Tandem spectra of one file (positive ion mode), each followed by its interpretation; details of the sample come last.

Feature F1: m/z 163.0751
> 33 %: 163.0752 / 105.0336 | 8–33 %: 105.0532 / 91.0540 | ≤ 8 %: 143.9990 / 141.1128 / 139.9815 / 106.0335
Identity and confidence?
Likely formula C10H10O2 ([M+H]+, ion C10H11O2+). Estimated probability 0.96. Elutes at 6.1 min.
Peaks: 91.0540: C7H7+ loss of C3H4O2; 105.0336: C7H5O+ loss of C3H6O; 163.0752: C10H11O2+ precursor
Ranked candidates for C10H10O2 [M+H]+: Allyl benzoate, C=CCOC(=O)c1ccccc1: 0.43; Benzoylacetone, CC(=O)CC(=O)c1ccccc1: 0.15; 5-ethoxy-2-benzofuran, CCOc1ccc2cocc2c1: 0.09; not listed: 0.33

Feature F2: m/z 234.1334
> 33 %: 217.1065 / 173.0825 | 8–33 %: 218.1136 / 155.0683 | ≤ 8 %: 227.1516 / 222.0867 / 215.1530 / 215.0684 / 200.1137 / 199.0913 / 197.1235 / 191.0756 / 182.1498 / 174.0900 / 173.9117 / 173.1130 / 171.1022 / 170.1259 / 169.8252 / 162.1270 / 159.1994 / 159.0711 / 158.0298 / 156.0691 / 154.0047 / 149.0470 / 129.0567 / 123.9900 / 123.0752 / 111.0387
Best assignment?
Composition C10H20NO5+; not identified further. Estimated probability 0.97. Elutes at 3.0 min.
Peaks: 171.1022: C9H15O3+ loss of CH5NO2; 217.1065: C10H17O5+ loss of NH3

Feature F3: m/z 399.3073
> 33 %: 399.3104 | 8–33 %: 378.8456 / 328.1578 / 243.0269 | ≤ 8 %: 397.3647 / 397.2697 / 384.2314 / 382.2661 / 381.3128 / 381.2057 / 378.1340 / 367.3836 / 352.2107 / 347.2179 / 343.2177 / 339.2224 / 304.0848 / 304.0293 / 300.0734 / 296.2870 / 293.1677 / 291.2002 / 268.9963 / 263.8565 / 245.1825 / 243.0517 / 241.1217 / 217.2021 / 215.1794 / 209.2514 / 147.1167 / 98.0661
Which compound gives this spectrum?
Unassigned. Elutes at 7.0 min.

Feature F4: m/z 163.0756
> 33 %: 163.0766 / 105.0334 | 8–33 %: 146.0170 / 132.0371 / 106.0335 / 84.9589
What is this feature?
Likely formula C10H10O2 ([M+H]+, ion C10H11O2+). Estimated probability 0.91. Elutes at 6.2 min.
Peaks: 105.0334: C7H5O+ loss of C3H6O; 163.0766: C10H11O2+ precursor
Ranked candidates for C10H10O2 [M+H]+: 1-hexa-1,3,5-triynoxybutan-2-ol, C#CC#CC#COCC(O)CC: 0.28; Benzoylacetone, CC(=O)CC(=O)c1ccccc1: 0.15; 1-(7-methoxycyclohepta-1,3,4,6-tetraen-1-yl)ethanone, COC1=CC=C=CC=C1C(C)=O: 0.13; not listed: 0.44

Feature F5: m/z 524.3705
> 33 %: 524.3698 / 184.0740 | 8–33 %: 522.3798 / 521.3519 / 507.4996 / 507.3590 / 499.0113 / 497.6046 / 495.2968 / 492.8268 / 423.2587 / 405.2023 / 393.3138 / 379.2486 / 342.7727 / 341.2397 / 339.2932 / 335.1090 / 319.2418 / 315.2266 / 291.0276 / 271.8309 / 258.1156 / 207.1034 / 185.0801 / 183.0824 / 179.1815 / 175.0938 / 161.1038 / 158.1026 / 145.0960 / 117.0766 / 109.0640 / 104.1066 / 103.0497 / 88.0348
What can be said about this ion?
[M+H]+ of LPC 18:0, C26H54NO7P (rule-based lipid annotation). Branching and the place of the chain on the backbone are not determined. Elutes at 6.7 min.
Peaks: 104.1066: C5H14NO+; 109.0640: C7H9O+; 184.0740: C5H15NO4P+; 339.2932: C24H37N+•; 393.3138: C21H46O4P+; 524.3698: C26H55NO7P+ precursor

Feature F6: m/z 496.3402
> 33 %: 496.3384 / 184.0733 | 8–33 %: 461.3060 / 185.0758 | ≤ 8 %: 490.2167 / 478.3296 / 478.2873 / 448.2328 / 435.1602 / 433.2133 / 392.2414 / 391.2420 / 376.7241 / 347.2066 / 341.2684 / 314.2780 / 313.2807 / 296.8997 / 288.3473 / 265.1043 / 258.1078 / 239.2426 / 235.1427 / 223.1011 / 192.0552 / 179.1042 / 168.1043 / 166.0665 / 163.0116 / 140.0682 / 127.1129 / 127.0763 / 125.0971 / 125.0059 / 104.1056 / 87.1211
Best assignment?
Lipid: LPC 16:0 (C24H50NO7P, [M+H]+). Elutes at 5.9 min.
Peaks: 125.0971: C8H13O+; 127.0763: C7H11O2+; 184.0733: C5H15NO4P+; 341.2684: C20H37O4+; 478.3296: C24H49NO6P+ loss of H2O; 496.3384: C24H51NO7P+ precursor

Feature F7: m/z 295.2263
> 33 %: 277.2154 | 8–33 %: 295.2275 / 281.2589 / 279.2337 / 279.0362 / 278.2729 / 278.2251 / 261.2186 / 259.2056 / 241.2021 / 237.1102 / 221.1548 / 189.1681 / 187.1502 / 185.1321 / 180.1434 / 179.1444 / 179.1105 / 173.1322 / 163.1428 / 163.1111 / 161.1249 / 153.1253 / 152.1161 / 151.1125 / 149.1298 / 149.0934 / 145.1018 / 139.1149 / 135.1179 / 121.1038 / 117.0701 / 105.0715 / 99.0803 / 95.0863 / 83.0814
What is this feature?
Composition C18H31O3+; not identified further. Estimated probability 0.98. Elutes at 6.5 min.
Peaks: 95.0863: C7H11+; 99.0803: C6H11O+; 117.0701: C9H9+; 145.1018: C11H13+; 151.1125: C10H15O+; 163.1111: C11H15O+; 259.2056: C18H27O+ loss of 2 H2O; 277.2154: C18H29O2+ loss of H2O; 278.2251: C18H30O2+•; 295.2275: C18H31O3+ precursor

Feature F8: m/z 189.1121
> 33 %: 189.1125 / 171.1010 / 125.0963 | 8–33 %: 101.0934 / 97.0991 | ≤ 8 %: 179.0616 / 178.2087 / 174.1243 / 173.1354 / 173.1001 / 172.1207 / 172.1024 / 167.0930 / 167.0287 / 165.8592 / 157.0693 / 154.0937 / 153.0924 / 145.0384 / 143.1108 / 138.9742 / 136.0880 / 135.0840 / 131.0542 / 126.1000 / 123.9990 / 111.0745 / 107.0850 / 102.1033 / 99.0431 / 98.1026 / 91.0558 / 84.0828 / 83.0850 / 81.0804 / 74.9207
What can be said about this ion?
Likely formula C9H16O4 ([M+H]+, ion C9H17O4+). Estimated probability 0.91. Elutes at 3.2 min.
Peaks: 83.0850: C6H11+; 99.0431: C5H7O2+ loss of C4H10O2; 107.0850: C8H11+ loss of CH6O4; 125.0963: C8H13O+ loss of CH2O2 + H2O; 171.1010: C9H15O3+ loss of H2O; 189.1125: C9H17O4+ precursor
Ranked candidates for C9H16O4 [M+H]+: Azelaic acid, O=C(O)CCCCCCCC(=O)O: 0.34; not listed: 0.66

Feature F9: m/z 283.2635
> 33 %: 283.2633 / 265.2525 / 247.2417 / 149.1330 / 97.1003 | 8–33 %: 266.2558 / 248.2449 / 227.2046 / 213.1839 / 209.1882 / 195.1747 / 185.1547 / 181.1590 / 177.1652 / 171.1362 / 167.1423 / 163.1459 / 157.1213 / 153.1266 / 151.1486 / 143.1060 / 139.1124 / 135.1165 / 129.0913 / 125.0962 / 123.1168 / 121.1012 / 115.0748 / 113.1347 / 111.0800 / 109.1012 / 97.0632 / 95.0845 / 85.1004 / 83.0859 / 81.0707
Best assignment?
Composition C18H35O2+; not identified further. Estimated probability 1.00. Elutes at 8.0 min.
Peaks: 81.0707: C6H9+; 83.0859: C6H11+; 85.1004: C6H13+; 95.0845: C7H11+; 97.1003: C7H13+; 109.1012: C8H13+; 111.0800: C7H11O+; 115.0748: C6H11O2+; 121.1012: C9H13+; 123.1168: C9H15+; 125.0962: C8H13O+; 129.0913: C7H13O2+; 135.1165: C10H15+; 139.1124: C9H15O+; 143.1060: C8H15O2+; 149.1330: C11H17+; 151.1486: C11H19+; 153.1266: C10H17O+; 157.1213: C9H17O2+; 167.1423: C11H19O+; 181.1590: C12H21O+; 195.1747: C13H23O+ loss of C5H12O; 213.1839: C13H25O2+ loss of C5H10; 247.2417: C18H31+ loss of 2 H2O; 265.2525: C18H33O+ loss of H2O; 283.2633: C18H35O2+ precursor

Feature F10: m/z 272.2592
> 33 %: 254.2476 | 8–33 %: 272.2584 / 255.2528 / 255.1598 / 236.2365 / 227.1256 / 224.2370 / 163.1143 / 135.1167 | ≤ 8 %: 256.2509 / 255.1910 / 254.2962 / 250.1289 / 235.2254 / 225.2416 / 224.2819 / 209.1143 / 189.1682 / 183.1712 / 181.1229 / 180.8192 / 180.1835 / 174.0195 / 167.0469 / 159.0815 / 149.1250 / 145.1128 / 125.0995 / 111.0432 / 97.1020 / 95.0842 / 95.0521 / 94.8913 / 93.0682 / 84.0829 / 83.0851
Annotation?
Composition C16H34NO2+; not identified further. Estimated probability 0.98. Elutes at 5.1 min.
Peaks: 83.0851: C6H11+; 135.1167: C10H15+; 224.2370: C15H30N+ loss of CH4O2; 236.2365: C16H30N+ loss of 2 H2O; 254.2476: C16H32NO+ loss of H2O; 272.2584: C16H34NO2+ precursor

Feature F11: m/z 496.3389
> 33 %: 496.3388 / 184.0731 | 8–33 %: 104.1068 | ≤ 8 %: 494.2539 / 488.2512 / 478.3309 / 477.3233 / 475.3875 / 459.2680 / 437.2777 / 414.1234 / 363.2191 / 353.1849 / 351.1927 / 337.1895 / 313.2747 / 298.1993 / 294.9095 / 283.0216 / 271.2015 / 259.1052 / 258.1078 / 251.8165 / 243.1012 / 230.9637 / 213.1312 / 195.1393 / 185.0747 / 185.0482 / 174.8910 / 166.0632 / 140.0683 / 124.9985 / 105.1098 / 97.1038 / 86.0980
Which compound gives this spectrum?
[M+H]+ of LPC 16:0, C24H50NO7P (rule-based lipid annotation). Branching and the place of the chain on the backbone are not determined. Elutes at 6.1 min.
Peaks: 104.1068: C5H14NO+; 166.0632: C5H13NO3P+; 184.0731: C5H15NO4P+; 478.3309: C24H49NO6P+ loss of H2O; 496.3388: C24H51NO7P+ precursor

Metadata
Organism or sample type: Homo sapiens
Acquired on: maXis
Material: skin swab
Extract: ethanol-water (1:1)
Method: C18 reverse phase, ESI positive, maXis
Clinical group: psoriasis
Data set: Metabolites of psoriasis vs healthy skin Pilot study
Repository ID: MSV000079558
